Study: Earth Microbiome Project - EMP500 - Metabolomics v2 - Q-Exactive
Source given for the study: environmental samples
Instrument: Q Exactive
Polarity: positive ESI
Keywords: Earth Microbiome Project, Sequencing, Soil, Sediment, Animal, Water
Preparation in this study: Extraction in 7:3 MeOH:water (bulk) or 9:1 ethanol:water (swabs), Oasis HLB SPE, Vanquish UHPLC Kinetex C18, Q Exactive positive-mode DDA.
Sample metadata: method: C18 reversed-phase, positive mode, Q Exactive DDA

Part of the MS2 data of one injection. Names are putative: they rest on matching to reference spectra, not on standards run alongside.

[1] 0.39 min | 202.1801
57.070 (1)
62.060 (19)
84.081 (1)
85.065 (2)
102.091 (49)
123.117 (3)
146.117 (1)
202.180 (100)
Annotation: Neutral formula C11H23NO2 ([M+H]+); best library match 4-Hydroxy-1-(2-hydroxyethyl)-2,2,6,6-tetramethylpiperidine, SMILES CC1(C)CC(O)CC(C)(C)N1CCO.

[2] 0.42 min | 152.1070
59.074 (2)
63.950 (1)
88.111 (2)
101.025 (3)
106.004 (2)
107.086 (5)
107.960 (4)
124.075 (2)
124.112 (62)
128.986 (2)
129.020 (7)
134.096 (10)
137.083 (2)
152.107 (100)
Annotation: Ion formula C9H14NO+; adduct and structure open. Confidence 0.99.

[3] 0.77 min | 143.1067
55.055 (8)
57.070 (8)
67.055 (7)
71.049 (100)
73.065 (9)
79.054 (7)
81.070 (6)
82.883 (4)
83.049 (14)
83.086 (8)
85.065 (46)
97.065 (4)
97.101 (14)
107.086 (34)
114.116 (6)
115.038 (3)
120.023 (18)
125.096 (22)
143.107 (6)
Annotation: Likely formula C8H14O2 ([M+H]+, ion C8H15O2+). Confidence 0.88.

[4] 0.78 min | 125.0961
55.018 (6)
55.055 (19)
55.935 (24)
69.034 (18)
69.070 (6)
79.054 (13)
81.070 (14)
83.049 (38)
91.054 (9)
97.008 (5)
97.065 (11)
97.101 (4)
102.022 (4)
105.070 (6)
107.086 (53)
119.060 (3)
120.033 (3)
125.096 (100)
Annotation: Ion formula C8H13O+; adduct and structure open. Confidence 0.99.

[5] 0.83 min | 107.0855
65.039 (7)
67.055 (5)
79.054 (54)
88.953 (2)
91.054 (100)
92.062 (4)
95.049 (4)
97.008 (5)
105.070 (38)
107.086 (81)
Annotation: Ion formula C8H11+; adduct and structure open. Confidence 1.00.

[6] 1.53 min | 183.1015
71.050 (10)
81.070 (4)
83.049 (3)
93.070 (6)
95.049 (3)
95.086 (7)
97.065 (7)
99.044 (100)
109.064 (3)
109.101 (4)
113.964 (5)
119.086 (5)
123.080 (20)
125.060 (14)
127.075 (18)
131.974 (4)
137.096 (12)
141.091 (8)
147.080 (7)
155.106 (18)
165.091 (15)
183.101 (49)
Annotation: Ion formula C10H15O3+; adduct and structure open. Confidence 1.00.

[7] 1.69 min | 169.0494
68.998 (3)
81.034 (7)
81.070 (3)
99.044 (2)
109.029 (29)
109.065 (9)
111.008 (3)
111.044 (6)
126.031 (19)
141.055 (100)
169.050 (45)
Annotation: Likely formula C8H8O4 ([M+H]+, ion C8H9O4+). Confidence 0.84.
Possible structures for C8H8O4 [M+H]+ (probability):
- 0.30 2,6-Dimethoxyquinone, COC1=CC(=O)C=C(OC)C1=O
- 0.17 2,5-Dimethoxy-1,4-benzoquinone, COC1=CC(=O)C(OC)=CC1=O
- 0.09 4,5-dimethoxycyclohexa-3,5-diene-1,2-dione, COC1=CC(=O)C(=O)C=C1OC
- 0.05 3,5-dimethoxycyclohexa-3,5-diene-1,2-dione, COC1=CC(=O)C(=O)C(OC)=C1
- 0.39 not listed

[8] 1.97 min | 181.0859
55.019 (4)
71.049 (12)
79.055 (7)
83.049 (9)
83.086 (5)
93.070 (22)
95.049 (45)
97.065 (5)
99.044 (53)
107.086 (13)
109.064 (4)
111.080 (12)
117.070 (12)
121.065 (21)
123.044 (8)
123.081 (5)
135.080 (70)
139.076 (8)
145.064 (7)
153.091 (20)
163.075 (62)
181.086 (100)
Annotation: Ion formula C10H13O3+; adduct and structure open. Confidence 1.00.

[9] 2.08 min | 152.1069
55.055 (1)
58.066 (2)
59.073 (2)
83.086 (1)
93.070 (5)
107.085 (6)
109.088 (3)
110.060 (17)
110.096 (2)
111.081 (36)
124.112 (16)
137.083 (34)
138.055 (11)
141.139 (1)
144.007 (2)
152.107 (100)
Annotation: Ion formula C9H14NO+; adduct and structure open. Confidence 1.00.

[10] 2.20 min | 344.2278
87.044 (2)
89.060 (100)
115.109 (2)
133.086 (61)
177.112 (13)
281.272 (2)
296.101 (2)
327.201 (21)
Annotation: [M+NH4]+ of C14H30O8: heptaethylene glycol, OCCOCCOCCOCCOCCOCCOCCO. Likely class: Organooxygen compounds. Confidence 0.96.
Possible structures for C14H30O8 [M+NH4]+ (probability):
- 0.96 heptaethylene glycol, OCCOCCOCCOCCOCCOCCOCCO
- 0.04 not listed

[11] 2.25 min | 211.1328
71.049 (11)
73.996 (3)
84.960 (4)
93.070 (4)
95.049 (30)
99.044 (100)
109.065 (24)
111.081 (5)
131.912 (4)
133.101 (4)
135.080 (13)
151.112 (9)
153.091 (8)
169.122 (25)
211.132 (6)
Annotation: Ion formula C12H19O3+; adduct and structure open. Confidence 1.00.

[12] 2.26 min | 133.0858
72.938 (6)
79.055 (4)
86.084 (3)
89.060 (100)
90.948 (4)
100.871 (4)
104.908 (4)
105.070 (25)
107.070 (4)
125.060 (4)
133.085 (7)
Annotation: Ion formula C6H13O3+; adduct and structure open. May be an in-source fragment. Confidence 0.99.

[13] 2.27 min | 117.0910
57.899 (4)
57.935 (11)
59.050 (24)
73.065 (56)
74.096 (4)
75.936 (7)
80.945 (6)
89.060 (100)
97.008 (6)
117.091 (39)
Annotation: Ion formula C6H13O2+; adduct and structure open. Likely class: Organooxygen compounds. May be an in-source fragment. Confidence 1.00.

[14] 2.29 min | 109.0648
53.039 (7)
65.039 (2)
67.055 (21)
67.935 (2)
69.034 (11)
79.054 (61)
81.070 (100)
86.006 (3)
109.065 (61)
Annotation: Ion formula C7H9O+; adduct and structure open. Confidence 1.00. Possibly an in-source product of 11.

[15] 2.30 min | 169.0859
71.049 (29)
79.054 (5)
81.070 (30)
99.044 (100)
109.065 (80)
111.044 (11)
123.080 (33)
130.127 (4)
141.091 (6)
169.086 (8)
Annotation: Ion formula C9H13O3+; adduct and structure open. Confidence 1.00.

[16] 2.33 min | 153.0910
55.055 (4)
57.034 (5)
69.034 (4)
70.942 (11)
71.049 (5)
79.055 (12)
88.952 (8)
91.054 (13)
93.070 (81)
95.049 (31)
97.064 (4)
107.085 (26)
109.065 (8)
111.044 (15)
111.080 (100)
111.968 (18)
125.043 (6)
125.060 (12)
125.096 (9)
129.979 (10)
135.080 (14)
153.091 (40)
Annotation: Ion formula C9H13O2+; adduct and structure open. Confidence 1.00.

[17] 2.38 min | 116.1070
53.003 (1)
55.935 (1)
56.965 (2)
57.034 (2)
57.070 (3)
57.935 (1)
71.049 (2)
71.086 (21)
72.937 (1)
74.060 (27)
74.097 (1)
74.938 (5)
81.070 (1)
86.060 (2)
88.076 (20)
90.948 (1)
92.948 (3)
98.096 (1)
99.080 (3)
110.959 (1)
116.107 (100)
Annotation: Ion formula C6H14NO+; adduct and structure open. Likely class: Fatty Acyls. Confidence 1.00.

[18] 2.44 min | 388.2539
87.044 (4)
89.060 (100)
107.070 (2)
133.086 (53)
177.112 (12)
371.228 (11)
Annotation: [M+NH4]+ of C16H34O9: Octaethylene glycol, OCCOCCOCCOCCOCCOCCOCCOCCO. Confidence 0.90.
Possible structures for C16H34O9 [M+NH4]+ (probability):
- 0.90 Octaethylene glycol, OCCOCCOCCOCCOCCOCCOCCOCCO
- 0.10 not listed

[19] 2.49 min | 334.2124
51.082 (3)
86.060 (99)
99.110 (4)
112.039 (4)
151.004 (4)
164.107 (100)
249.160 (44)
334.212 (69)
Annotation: Likely formula C18H27N3O3 ([M+H]+, ion C18H28N3O3+). Confidence 0.82.

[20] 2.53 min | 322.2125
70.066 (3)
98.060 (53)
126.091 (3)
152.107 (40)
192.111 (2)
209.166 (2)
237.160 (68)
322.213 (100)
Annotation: Likely formula C17H27N3O3 ([M+H]+, ion C17H28N3O3+). Confidence 0.73.

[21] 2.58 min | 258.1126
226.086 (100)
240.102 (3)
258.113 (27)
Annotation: Likely formula C15H15NO3 ([M+H]+, ion C15H16NO3+). Confidence 0.78.

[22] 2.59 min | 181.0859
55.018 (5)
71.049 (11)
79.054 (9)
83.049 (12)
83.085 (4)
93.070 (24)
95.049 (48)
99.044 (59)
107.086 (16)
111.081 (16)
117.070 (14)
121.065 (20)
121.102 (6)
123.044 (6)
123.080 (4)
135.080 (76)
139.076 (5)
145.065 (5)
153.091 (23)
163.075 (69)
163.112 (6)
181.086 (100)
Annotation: Ion formula C10H13O3+; adduct and structure open. Confidence 1.00.

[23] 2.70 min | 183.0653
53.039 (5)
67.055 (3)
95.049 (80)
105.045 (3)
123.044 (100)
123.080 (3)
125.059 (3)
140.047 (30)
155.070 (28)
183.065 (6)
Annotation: Neutral formula C9H10O4 ([M+H]+); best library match Syringaldehyde, SMILES COc1cc(C=O)cc(OC)c1O.

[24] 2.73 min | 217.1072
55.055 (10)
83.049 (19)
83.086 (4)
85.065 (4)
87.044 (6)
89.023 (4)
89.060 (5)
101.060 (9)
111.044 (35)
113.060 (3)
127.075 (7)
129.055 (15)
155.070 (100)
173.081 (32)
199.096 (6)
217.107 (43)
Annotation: Ion formula C10H17O5+; adduct and structure open. Confidence 0.90.

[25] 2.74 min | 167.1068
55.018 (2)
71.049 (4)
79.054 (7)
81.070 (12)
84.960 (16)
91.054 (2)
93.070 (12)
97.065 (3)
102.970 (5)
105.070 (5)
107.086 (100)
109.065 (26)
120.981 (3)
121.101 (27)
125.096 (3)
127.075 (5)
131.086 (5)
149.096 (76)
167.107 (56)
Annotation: Ion formula C10H15O2+; adduct and structure open. Confidence 1.00.
